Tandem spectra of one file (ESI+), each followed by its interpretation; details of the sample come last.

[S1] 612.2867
329.160 5 C16H25O7+
273.097 8 C12H17O7+
259.154 27 C13H23O5+
243.087 5 C11H15O6+
219.050 10 C8H11O7+
217.035 12 C8H9O7+
213.076 7 C10H13O5+
203.091 5 C9H15O5+
185.081 82 C9H13O4+
159.029 6 C6H7O5+
157.013 30 C6H5O5+
141.018 10 C6H5O4+
139.003 11
129.018 100 C5H5O4+
127.039 5 C6H7O3+
115.076 40 C6H11O2+
111.008 5 C5H3O3+
85.029 15 C4H5O2+
Result: C26H46NO15+; most likely C26H42O15 as [M+NH4]+. No structure assigned. Likely class: Carboxylic acids and derivatives. Estimated probability 0.95. RT = 535 s

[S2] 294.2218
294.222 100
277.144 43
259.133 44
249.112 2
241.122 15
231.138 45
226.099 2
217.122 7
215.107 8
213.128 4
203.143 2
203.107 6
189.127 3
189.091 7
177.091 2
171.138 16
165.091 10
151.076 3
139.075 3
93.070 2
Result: No annotation. RT = 552 s

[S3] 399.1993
399.200 100 precursor
343.136 3 C14H24NaO8+
327.142 45 C14H24NaO7+
283.116 2 C12H20NaO6+
271.079 4 C10H16NaO7+
267.121 2 C12H20NaO5+
Result: C18H32NaO8+; most likely C18H32O8 as [M+Na]+. No structure assigned. Likely class: Carboxylic acids and derivatives. Estimated probability 0.98. RT = 574 s

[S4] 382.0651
365.039 69 C17H18BrO4+
364.300 7
347.028 20 C17H16BrO3+
319.033 21 C16H16BrO2+
301.023 10 C16H14BrO+
239.107 32 C16H15O2+
226.971 8 C9H8BrO2+
223.112 27 C16H15O+
222.104 7
221.096 9 C16H13O+
149.060 7 C9H9O2+
147.044 100 C9H7O2+
93.070 6 C7H9+
Result: C17H21BrNO4+; most likely C17H17BrO4 as [M+NH4]+. No structure assigned. Estimated probability 0.97. RT = 578 s

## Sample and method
Source given for the study: environmental samples
Mass spectrometer: Q Exactive
Study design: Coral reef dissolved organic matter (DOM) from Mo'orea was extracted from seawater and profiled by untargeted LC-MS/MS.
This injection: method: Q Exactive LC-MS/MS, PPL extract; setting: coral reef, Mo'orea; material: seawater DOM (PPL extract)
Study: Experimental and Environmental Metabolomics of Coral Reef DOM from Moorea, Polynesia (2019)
